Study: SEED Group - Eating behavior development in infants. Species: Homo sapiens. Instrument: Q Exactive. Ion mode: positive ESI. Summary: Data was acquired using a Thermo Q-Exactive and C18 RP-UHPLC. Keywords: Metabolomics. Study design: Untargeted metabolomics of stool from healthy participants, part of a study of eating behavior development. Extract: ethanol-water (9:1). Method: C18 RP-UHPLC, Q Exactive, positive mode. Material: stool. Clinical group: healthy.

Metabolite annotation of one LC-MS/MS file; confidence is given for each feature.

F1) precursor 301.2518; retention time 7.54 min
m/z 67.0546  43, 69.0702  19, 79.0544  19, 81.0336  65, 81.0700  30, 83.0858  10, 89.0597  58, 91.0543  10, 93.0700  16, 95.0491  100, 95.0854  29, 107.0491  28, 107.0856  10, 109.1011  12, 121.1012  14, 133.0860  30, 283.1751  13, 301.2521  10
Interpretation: The ion is C21H33O+. Estimated probability 0.99.
Candidates, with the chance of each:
  2-[(1E,8Z,11Z)-heptadeca-1,8,11-trienyl]furan, CCCCCC=CCC=CCCCCCC=Cc1ccco1 as [M+H]+: 0.44
  1,4-Epoxy-16-hydroxyheneicos-1,3,12,14-tetraene, CCCCCC(O)C=CC=CCCCCCCCc1ccco1 as [M+H-H2O]+: 0.09
  not listed: 0.47
Annotated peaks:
  m/z 67.0546 C5H7+
  m/z 69.0702 C5H9+
  m/z 79.0544 C6H7+
  m/z 81.0336 C5H5O+
  m/z 81.0700 C6H9+
  m/z 83.0858 C6H11+
  m/z 91.0543 C7H7+
  m/z 93.0700 C7H9+
  m/z 95.0491 C6H7O+
  m/z 95.0854 C7H11+
  m/z 107.0491 C7H7O+
  m/z 107.0856 C8H11+
  m/z 109.1011 C8H13+
  m/z 121.1012 C9H13+
  m/z 301.2521 C21H33O+ precursor

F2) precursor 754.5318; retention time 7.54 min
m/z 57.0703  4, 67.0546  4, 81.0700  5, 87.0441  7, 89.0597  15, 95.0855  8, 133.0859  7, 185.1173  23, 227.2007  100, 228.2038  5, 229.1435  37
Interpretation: C38H76NO13+; most likely C38H72O13 as [M+NH4]+. No structure assigned. Estimated probability 0.93.
Candidates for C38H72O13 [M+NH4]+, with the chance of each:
  CCCCCCCCCCCC(=O)OCCOCCOCCOCCOCCOCCOCCOCCOC(=O)CCCCCCCCC(=O)O (in silico): 0.18
  not listed: 0.82
Annotated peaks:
  m/z 57.0703 C4H9+
  m/z 67.0546 C5H7+
  m/z 81.0700 C6H9+
  m/z 87.0441 C4H7O2+
  m/z 89.0597 C4H9O2+
  m/z 95.0855 C7H11+
  m/z 185.1173 C10H17O3+
  m/z 227.2007 C14H27O2+
  m/z 229.1435 C12H21O4+

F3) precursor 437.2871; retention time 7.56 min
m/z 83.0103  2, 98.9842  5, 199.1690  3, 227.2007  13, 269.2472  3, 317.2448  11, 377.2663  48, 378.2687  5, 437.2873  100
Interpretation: C23H42NaO6+; most likely C23H42O6 as [M+Na]+. No structure assigned. Likely class: Fatty Acyls. Estimated probability 0.98.
Candidates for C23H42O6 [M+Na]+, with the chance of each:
  methyl 9,10-diacetyloxyoctadecanoate, CCCCCCCCC(OC(C)=O)C(CCCCCCCC(=O)OC)OC(C)=O: 0.26
  methyl 9,13-diacetyloxyoctadecanoate, CCCCCC(CCCC(CCCCCCCC(=O)OC)OC(C)=O)OC(C)=O: 0.04
  not listed: 0.70
Annotated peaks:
  m/z 83.0103 C2H4NaO2+
  m/z 199.1690 C12H23O2+
  m/z 227.2007 C14H27O2+
  m/z 269.2472 C17H33O2+
  m/z 317.2448 C19H34NaO2+
  m/z 377.2663 C21H38NaO4+ (loss of C2H4O2)
  m/z 437.2873 C23H42NaO6+ precursor

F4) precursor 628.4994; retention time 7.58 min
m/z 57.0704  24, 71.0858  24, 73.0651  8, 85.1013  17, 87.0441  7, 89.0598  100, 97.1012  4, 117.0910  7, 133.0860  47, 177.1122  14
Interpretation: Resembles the [M+NH4]+ spectrum of Polidocanol (CCCCCCCCCCCCOCCOCCOCCOCCOCCOCCOCCOCCOCCO, m/z 600.4681); the precursor differs by +C2H4. Formula C32H66O10, [M+NH4]+. Most simply C2H4 more (chain two carbons longer, or two methyls), position undetermined.
Annotated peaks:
  m/z 57.0704 C4H9+
  m/z 71.0858 C5H11+
  m/z 73.0651 C4H9O+
  m/z 85.1013 C6H13+
  m/z 87.0441 C4H7O2+
  m/z 89.0598 C4H9O2+
  m/z 97.1012 C7H13+
  m/z 117.0910 C6H13O2+
  m/z 177.1122 C8H17O4+

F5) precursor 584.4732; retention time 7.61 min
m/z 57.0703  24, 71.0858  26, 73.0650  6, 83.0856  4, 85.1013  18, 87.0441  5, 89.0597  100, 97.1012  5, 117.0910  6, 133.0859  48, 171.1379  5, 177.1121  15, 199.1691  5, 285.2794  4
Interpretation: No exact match. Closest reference: Polidocanol, CCCCCCCCCCCCOCCOCCOCCOCCOCCOCCOCCOCCOCCO ([M+NH4]+ 600.4681), shifted by -15.9949 (-O). Formula C30H62O9, [M+NH4]+. Suggests one oxygen fewer (a deoxy form). The link is tentative.
Annotated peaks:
  m/z 57.0703 C4H9+
  m/z 71.0858 C5H11+
  m/z 73.0650 C4H9O+
  m/z 83.0856 C6H11+
  m/z 85.1013 C6H13+
  m/z 87.0441 C4H7O2+
  m/z 89.0597 C4H9O2+
  m/z 97.1012 C7H13+
  m/z 117.0910 C6H13O2+
  m/z 177.1121 C8H17O4+
  m/z 285.2794 C18H37O2+

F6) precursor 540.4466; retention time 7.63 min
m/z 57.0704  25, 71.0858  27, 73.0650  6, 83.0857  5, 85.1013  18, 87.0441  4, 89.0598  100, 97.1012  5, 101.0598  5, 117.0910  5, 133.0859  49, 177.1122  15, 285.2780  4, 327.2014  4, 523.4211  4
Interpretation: C28H62NO8+; most likely C28H58O8 as [M+NH4]+. No structure assigned. Likely class: Organooxygen compounds. Estimated probability 0.98.
Candidates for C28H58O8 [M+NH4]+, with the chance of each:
  CCCCCCCCCCCCCCOCCOCCOCCOCCOCCOCCOCCO: 0.48
  not listed: 0.52
Annotated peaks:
  m/z 57.0704 C4H9+
  m/z 71.0858 C5H11+
  m/z 73.0650 C4H9O+
  m/z 83.0857 C6H11+
  m/z 85.1013 C6H13+
  m/z 87.0441 C4H7O2+
  m/z 97.1012 C7H13+
  m/z 101.0598 C5H9O2+
  m/z 117.0910 C6H13O2+
  m/z 285.2780 C18H37O2+
  m/z 327.2014 C14H31O8+
  m/z 523.4211 C28H59O8+ (loss of NH3)

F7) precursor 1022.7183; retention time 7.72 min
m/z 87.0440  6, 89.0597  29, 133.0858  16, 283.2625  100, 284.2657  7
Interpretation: C50H104NO19+; most likely C50H100O19 as [M+NH4]+. No structure assigned. Estimated probability 0.90.
Candidates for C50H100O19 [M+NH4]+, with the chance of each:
  CCCCCCCCCCCCCCCC(=O)OCCOCCOCCOCCOCCOCCOCCOCCOCCOCCOCCOCCOCCOCCOCCOCCOCCO (in silico): 0.18
  not listed: 0.82
Annotated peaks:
  m/z 87.0440 C4H7O2+
  m/z 89.0597 C4H9O2+
  m/z 283.2625 C18H35O2+

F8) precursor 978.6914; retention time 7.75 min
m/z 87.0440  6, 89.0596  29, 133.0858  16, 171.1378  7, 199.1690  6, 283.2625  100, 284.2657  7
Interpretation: C48H100NO18+; most likely C48H96O18 as [M+NH4]+. No structure assigned. Estimated probability 0.92.
Candidates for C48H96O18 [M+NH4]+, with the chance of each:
  CCCCCCCCCCCCCCCC(=O)OCCOCCOCCOCCOCCOCCOCCOCCOCCOCCOCCOCCOCCOCCOCCOCCO (in silico): 0.22
  not listed: 0.78
Annotated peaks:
  m/z 87.0440 C4H7O2+
  m/z 89.0596 C4H9O2+
  m/z 171.1378 C10H19O2+
  m/z 199.1690 C12H23O2+
  m/z 283.2625 C18H35O2+

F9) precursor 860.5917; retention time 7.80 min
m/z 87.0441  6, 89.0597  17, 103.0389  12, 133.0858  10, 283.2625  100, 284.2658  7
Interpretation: C42H86NO16+; most likely C42H82O16 as [M+NH4]+. No structure assigned. Likely class: Carboxylic acids and derivatives. Estimated probability 0.97.
Candidates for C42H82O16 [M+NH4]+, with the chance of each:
  CCCCCCCCCCCCCCCC(=O)OCCOCCOCCOCCOCCOCCOCCOCCOCCOCCOCCOCCOCC(=O)O: 0.30
  not listed: 0.70
Annotated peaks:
  m/z 87.0441 C4H7O2+
  m/z 89.0597 C4H9O2+
  m/z 103.0389 C4H7O3+
  m/z 283.2625 C18H35O2+

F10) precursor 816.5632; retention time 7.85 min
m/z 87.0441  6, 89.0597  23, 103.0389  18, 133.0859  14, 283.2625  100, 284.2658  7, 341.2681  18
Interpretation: C40H82NO15+; most likely C40H78O15 as [M+NH4]+. No structure assigned. Estimated probability 0.97.
Candidates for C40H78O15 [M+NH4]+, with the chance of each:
  CCCCCCCCCCCCCCCC(=O)OCCOCCOCCOCCOCCOCCOCCOCCOCCOCCOCCOCC(=O)O: 0.49
  not listed: 0.51
Annotated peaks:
  m/z 87.0441 C4H7O2+
  m/z 89.0597 C4H9O2+
  m/z 103.0389 C4H7O3+
  m/z 283.2625 C18H35O2+
  m/z 341.2681 C20H37O4+

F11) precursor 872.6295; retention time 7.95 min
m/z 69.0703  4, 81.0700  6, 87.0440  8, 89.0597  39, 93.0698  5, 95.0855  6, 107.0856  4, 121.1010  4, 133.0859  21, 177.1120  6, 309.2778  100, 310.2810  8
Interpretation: C44H90NO15+; most likely C44H86O15 as [M+NH4]+. No structure assigned. Estimated probability 0.90.
Candidates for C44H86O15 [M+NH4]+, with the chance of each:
  CCCCCCCCC=CCCCCCCCC(=O)OCCOCCOCCOCCOCCOCCOCCOCCOCCOCCOCCOCCOCCO (in silico): 0.20
  not listed: 0.80
Annotated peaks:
  m/z 69.0703 C5H9+
  m/z 81.0700 C6H9+
  m/z 87.0440 C4H7O2+
  m/z 89.0597 C4H9O2+
  m/z 93.0698 C7H9+
  m/z 95.0855 C7H11+
  m/z 107.0856 C8H11+
  m/z 121.1010 C9H13+
  m/z 177.1120 C8H17O4+
  m/z 309.2778 C20H37O2+

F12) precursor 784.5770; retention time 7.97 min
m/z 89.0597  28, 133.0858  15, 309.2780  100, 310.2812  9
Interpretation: C40H82NO13+; most likely C40H78O13 as [M+NH4]+. No structure assigned. Estimated probability 0.98.
Candidates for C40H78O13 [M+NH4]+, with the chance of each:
  CCCCCCCCC=CCCCCCCCC(=O)OCCOCCOCCOCCOCCOCCOCCOCCOCCOCCOCCO (in silico): 0.20
  not listed: 0.80
Annotated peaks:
  m/z 89.0597 C4H9O2+
  m/z 309.2780 C20H37O2+

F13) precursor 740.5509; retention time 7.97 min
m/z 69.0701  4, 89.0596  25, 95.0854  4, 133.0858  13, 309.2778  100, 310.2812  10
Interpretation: C38H78NO12+; most likely C38H74O12 as [M+NH4]+. No structure assigned. Likely class: Fatty Acyls. Estimated probability 1.00.
Candidates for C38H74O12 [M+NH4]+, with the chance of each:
  CCCCCCCCC=CCCCCCCCC(=O)OCCOCCOCCOCCOCCOCCOCCOCCOCCOCCO (in silico): 0.22
  not listed: 0.78
Annotated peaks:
  m/z 69.0701 C5H9+
  m/z 89.0596 C4H9O2+
  m/z 95.0854 C7H11+
  m/z 309.2778 C20H37O2+

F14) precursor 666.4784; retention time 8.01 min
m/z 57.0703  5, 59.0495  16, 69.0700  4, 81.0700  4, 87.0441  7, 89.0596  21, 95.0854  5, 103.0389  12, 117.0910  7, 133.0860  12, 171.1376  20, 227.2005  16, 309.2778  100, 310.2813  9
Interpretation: C34H68NO11+; most likely C34H64O11 as [M+NH4]+. No structure assigned. Estimated probability 0.98.
Candidates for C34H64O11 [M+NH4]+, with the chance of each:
  CCCCCCCCC=CCCCCCCCC(=O)OCCOCCOCCOCCOCCOCCOCCOCC(=O)O (in silico): 0.10
  CCCCCCCCC=CCCCCCCCC(=O)OCCOCCOCC(OCCO)C1OCC(OCCO)C1OCCO: 0.05
  CCCCCCCCC=CCCCCCCCC(=O)OCCOCC(OCCO)C1OCC(OCCOCCO)C1OCCO: 0.05
  not listed: 0.80
Annotated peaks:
  m/z 57.0703 C4H9+
  m/z 59.0495 C3H7O+
  m/z 69.0700 C5H9+
  m/z 81.0700 C6H9+
  m/z 87.0441 C4H7O2+
  m/z 89.0596 C4H9O2+
  m/z 95.0854 C7H11+
  m/z 103.0389 C4H7O3+
  m/z 117.0910 C6H13O2+
  m/z 171.1376 C10H19O2+
  m/z 227.2005 C14H27O2+
  m/z 309.2778 C20H37O2+

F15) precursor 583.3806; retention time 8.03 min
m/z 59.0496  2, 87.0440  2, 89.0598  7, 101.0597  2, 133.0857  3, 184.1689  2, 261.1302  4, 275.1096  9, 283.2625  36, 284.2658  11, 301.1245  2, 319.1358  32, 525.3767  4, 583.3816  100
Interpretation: C30H56NaO9+; most likely C30H56O9 as [M+Na]+. No structure assigned. Estimated probability 0.97.
Candidates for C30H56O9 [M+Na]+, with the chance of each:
  CCCCCCCCC=CCCCCCCCC(=O)OCCOCCOCCOCCOCCOCC(=O)O (in silico): 0.21
  not listed: 0.79
Annotated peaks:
  m/z 59.0496 C3H7O+
  m/z 87.0440 C4H7O2+
  m/z 89.0598 C4H9O2+
  m/z 101.0597 C5H9O2+
  m/z 261.1302 C10H22NaO6+
  m/z 275.1096 C10H20NaO7+
  m/z 283.2625 C18H35O2+
  m/z 301.1245 C12H22NaO7+
  m/z 319.1358 C12H24NaO8+
  m/z 583.3816 C30H56NaO9+ precursor

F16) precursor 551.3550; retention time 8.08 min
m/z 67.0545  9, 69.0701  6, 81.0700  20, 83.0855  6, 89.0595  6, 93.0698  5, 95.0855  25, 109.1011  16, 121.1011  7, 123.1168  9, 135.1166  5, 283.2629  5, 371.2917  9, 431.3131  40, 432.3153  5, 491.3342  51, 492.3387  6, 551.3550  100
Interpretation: C29H52NaO8+; most likely C29H52O8 as [M+Na]+. No structure assigned. Estimated probability 0.97.
Annotated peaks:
  m/z 67.0545 C5H7+
  m/z 69.0701 C5H9+
  m/z 81.0700 C6H9+
  m/z 83.0855 C6H11+
  m/z 93.0698 C7H9+
  m/z 95.0855 C7H11+
  m/z 109.1011 C8H13+
  m/z 121.1011 C9H13+
  m/z 123.1168 C9H15+
  m/z 135.1166 C10H15+
  m/z 283.2629 C18H35O2+
  m/z 371.2917 C23H40NaO2+
  m/z 431.3131 C25H44NaO4+
  m/z 491.3342 C27H48NaO6+ (loss of C2H4O2)
  m/z 551.3550 C29H52NaO8+ precursor

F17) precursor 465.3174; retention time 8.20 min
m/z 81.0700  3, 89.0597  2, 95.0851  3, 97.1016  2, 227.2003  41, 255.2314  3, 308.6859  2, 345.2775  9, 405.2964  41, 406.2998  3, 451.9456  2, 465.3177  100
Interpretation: C25H46NaO6+; most likely C25H46O6 as [M+Na]+. No structure assigned. Estimated probability 0.97.
Annotated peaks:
  m/z 81.0700 C6H9+
  m/z 95.0851 C7H11+
  m/z 97.1016 C7H13+
  m/z 227.2003 C14H27O2+
  m/z 255.2314 C16H31O2+
  m/z 405.2964 C23H42NaO4+ (loss of C2H4O2)
  m/z 465.3177 C25H46NaO6+ precursor

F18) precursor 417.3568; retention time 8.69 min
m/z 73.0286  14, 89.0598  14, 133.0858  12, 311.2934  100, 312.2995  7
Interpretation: C24H49O5+; most likely C24H48O5 as [M+H]+. No structure assigned. Likely class: Fatty Acyls. Estimated probability 0.98.
Candidates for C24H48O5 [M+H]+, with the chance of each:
  2-[2-(2-hydroxyethoxy)ethoxy]ethyl octadecanoate, CCCCCCCCCCCCCCCCCC(=O)OCCOCCOCCO: 0.50
  2-[2-(2-hydroxyethoxy)ethoxy]ethyl 16-methylheptadecanoate, CC(C)CCCCCCCCCCCCCCC(=O)OCCOCCOCCO: 0.19
  not listed: 0.31
Annotated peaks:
  m/z 73.0286 C3H5O2+
  m/z 311.2934 C20H39O2+

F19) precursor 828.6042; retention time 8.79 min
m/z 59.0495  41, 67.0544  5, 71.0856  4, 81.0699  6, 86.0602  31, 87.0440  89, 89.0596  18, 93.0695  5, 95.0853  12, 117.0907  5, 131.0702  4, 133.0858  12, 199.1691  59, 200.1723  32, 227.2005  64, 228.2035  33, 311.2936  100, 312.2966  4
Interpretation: The ion is C42H86NO14+. Estimated probability 0.97.
Annotated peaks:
  m/z 59.0495 C3H7O+
  m/z 67.0544 C5H7+
  m/z 71.0856 C5H11+
  m/z 81.0699 C6H9+
  m/z 87.0440 C4H7O2+
  m/z 89.0596 C4H9O2+
  m/z 93.0695 C7H9+
  m/z 95.0853 C7H11+
  m/z 117.0907 C6H13O2+
  m/z 131.0702 C6H11O3+
  m/z 199.1691 C12H23O2+
  m/z 227.2005 C14H27O2+
  m/z 311.2936 C20H39O2+

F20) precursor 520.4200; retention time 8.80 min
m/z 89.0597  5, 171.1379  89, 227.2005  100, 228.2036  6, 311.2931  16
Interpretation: The ion is C28H58NO7+. Estimated probability 1.00.
Annotated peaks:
  m/z 171.1379 C10H19O2+
  m/z 227.2005 C14H27O2+
  m/z 311.2931 C20H39O2+

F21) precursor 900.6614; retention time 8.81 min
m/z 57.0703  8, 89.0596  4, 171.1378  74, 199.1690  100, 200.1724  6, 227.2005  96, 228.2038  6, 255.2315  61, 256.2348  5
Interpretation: C46H94NO15+; most likely C46H90O15 as [M+NH4]+. No structure assigned. Likely class: Glycerolipids. Estimated probability 0.97.
Candidates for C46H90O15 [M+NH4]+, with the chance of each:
  CCCCCCCCCCCC(=O)OCCOCCOCCOCCOCCOCCOCCOCCOCCOCCOCCOCCOC(=O)CCCCCCCCC: 0.48
  CCCCCCCCCCCCCC(=O)OCCOCCOCCOCCOCCOCCOCCOCCOCCOCCOCCOCCOC(=O)CCCCCCC (in silico): 0.08
  not listed: 0.44
Annotated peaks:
  m/z 57.0703 C4H9+
  m/z 89.0596 C4H9O2+
  m/z 171.1378 C10H19O2+
  m/z 199.1690 C12H23O2+
  m/z 227.2005 C14H27O2+
  m/z 255.2315 C16H31O2+

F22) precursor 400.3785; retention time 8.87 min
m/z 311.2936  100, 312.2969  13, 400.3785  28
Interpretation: The ion is C24H50NO3+. Estimated probability 0.98.
Candidates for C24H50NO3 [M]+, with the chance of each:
  2-hydroxyethyl-dimethyl-(2-octadecanoyloxyethyl)azanium, CCCCCCCCCCCCCCCCCC(=O)OCC[N+](C)(C)CCO: 0.33
  not listed: 0.67
Annotated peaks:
  m/z 311.2936 C20H39O2+ (loss of C4H11NO)
  m/z 400.3785 C24H50NO3+ precursor

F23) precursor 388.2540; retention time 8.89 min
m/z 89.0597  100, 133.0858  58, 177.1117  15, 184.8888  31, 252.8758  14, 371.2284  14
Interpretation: [M+NH4]+ of C16H34O9: Octaethylene glycol, OCCOCCOCCOCCOCCOCCOCCOCCO. Likely class: Organooxygen compounds. Estimated probability 0.91.
Candidates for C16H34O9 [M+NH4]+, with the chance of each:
  Octaethylene glycol, OCCOCCOCCOCCOCCOCCOCCOCCO: 0.91
  not listed: 0.09
Annotated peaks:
  m/z 89.0597 C4H9O2+ (*CCOCCO)
  m/z 177.1117 C8H17O4+ (*CCOCCOCCOCCO)
  m/z 371.2284 C16H35O9+ (loss of NH3)

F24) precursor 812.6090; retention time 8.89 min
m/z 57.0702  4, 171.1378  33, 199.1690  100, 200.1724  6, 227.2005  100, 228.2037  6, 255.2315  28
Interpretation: C42H86NO13+; most likely C42H82O13 as [M+NH4]+. No structure assigned. Estimated probability 0.98.
Candidates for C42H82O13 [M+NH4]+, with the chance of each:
  CCCCCCCCCCCC(=O)OCCOCCOCCOCCOCCOCCOCCOCCOCCOCCOC(=O)CCCCCCCCC: 0.32
  CCCCCCCCCCCCCC(=O)OCCOCCOCCOCCOCCOCCOCCOCCOCCOCCOC(=O)CCCCCCC (in silico): 0.09
  not listed: 0.59
Annotated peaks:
  m/z 57.0702 C4H9+
  m/z 171.1378 C10H19O2+
  m/z 199.1690 C12H23O2+
  m/z 227.2005 C14H27O2+
  m/z 255.2315 C16H31O2+

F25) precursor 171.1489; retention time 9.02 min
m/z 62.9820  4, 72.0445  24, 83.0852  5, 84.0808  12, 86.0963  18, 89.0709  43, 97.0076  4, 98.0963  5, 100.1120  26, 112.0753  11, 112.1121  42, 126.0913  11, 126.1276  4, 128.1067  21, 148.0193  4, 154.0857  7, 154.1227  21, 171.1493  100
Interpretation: C9H19N2O+; most likely C9H18N2O as [M+H]+. No structure assigned. Estimated probability 0.82.
Annotated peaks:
  m/z 72.0445 C3H6NO+ (loss of C6H13N)
  m/z 83.0852 C6H11+ (loss of C3H8N2O)
  m/z 84.0808 C5H10N+ (loss of C4H9NO)
  m/z 86.0963 C5H12N+ (loss of C4H7NO)
  m/z 89.0709 C3H9N2O+ (loss of C6H10)
  m/z 98.0963 C6H12N+ (loss of C3H7NO)
  m/z 100.1120 C6H14N+ (loss of C3H5NO)
  m/z 112.0753 C6H10NO+ (loss of C3H9N)
  m/z 112.1121 C7H14N+ (loss of C2H5NO)
  m/z 126.0913 C7H12NO+ (loss of C2H7N)
  m/z 126.1276 C8H16N+ (loss of CH3NO)
  m/z 128.1067 C7H14NO+ (loss of C2H5N)
  m/z 154.1227 C9H16NO+ (loss of NH3)
  m/z 171.1493 C9H19N2O+ precursor

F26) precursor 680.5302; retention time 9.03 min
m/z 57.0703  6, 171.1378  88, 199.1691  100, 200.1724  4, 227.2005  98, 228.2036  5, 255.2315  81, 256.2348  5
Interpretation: C36H74NO10+; most likely C36H70O10 as [M+NH4]+. No structure assigned. Likely class: Fatty Acyls. Estimated probability 0.99.
Candidates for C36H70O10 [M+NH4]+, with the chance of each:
  CCCCCCCCCCCC(=O)OCCOCCOCCOCCOCCOCCOCCOC(=O)CCCCCCCCC: 0.50
  CCCCCCCCCCCCCC(=O)OCCOCCOCCOCCOCCOCCOCCOC(=O)CCCCCCC (in silico): 0.06
  not listed: 0.44
Annotated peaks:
  m/z 57.0703 C4H9+
  m/z 171.1378 C10H19O2+
  m/z 199.1691 C12H23O2+
  m/z 227.2005 C14H27O2+
  m/z 255.2315 C16H31O2+

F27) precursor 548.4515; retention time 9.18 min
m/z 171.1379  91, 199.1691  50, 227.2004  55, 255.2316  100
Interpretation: The ion is C30H62NO7+. Likely class: Fatty Acyls. Estimated probability 0.96.
Annotated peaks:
  m/z 171.1379 C10H19O2+
  m/z 199.1691 C12H23O2+
  m/z 227.2004 C14H27O2+
  m/z 255.2316 C16H31O2+
